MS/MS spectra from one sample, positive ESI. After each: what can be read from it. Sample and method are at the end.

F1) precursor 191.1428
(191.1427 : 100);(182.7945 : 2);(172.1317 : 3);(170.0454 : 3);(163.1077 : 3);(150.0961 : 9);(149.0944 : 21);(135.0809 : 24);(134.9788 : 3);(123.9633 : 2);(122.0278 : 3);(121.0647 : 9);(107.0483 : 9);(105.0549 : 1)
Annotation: Composition C13H19O+; not identified further. Estimated probability 1.00. RT 300 s.
Peaks: m/z 107.0483 C7H7O+ loss of C6H12; m/z 121.0647 C8H9O+ loss of C5H10; m/z 135.0809 C9H11O+ loss of C4H8; m/z 149.0944 C10H13O+ loss of C3H6; m/z 191.1427 C13H19O+ precursor

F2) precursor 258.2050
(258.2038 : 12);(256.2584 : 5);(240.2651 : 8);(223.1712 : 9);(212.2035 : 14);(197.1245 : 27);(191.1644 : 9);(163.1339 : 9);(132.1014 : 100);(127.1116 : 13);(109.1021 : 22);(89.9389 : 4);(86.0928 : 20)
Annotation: Likely formula C14H27NO3 ([M+H]+, ion C14H28NO3+). Estimated probability 0.94. RT 300 s.
Peaks: m/z 109.1021 C8H13+; m/z 127.1116 C8H15O+; m/z 132.1014 C6H14NO2+; m/z 163.1339 C8H19O3+ loss of C6H9N; m/z 191.1644 C10H23O3+ loss of C4H5N; m/z 223.1712 C14H23O2+ loss of H2O + NH3; m/z 258.2038 C14H28NO3+ precursor

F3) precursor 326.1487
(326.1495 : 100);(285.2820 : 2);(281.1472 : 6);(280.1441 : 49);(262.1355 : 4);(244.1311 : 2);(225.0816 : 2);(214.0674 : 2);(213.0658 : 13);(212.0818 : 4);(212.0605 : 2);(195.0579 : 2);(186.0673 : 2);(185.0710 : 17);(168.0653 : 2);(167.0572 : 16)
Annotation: Likely formula C18H19N3O3 ([M+H]+, ion C18H20N3O3+). Estimated probability 0.96. RT 318 s.
Structure candidates for C18H19N3O3 [M+H]+, most likely first: CCC(C)C(NC(=O)c1cc2c(cn1)[nH]c1ccccc12)C(=O)O (12%); CCC(C)C(NC(=O)c1nccc2c1[nH]c1ccccc12)C(=O)O (in silico) (9%); CC(C)CC(NC(=O)c1cc2c(cn1)[nH]c1ccccc12)C(=O)O (5%); none of these (74%)
Peaks: m/z 185.0710 C11H9N2O+; m/z 212.0818 C12H10N3O+; m/z 213.0658 C12H9N2O2+; m/z 244.1311 C15H18NO2+ loss of C3H2N2O; m/z 262.1355 C17H16N3+ loss of CH2O2 + H2O; m/z 280.1441 C17H18N3O+ loss of CH2O2; m/z 326.1495 C18H20N3O3+ precursor

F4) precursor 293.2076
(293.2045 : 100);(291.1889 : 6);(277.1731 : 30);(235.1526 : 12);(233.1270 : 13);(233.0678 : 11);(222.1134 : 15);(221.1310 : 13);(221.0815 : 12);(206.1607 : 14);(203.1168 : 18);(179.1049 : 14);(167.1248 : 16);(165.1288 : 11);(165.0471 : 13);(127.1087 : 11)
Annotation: Not annotated. RT 358 s.

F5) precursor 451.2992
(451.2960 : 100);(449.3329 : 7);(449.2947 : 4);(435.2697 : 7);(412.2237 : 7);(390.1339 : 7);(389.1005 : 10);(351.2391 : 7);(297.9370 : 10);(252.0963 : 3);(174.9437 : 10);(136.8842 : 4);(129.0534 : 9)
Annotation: No confident match or formula. RT 421 s.

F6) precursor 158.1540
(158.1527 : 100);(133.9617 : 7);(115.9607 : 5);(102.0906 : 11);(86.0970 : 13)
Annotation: Likely formula C9H19NO ([M+H]+, ion C9H20NO+). Estimated probability 0.91. RT 578 s.
Peaks: m/z 86.0970 C5H12N+ loss of C4H8O; m/z 102.0906 C5H12NO+ loss of C4H8; m/z 158.1527 C9H20NO+ precursor

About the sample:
Species: Staphylococcus epidermidis
Instrument: maXis
Study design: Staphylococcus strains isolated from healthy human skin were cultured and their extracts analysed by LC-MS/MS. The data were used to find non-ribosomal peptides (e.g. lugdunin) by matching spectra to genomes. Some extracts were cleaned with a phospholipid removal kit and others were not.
Run details: setting: healthy human skin isolate; medium: Tryptic Soy Broth; material: bacterial culture supernatant extract; extract: methanol
Title: Staphylococcus healthy skin isolates
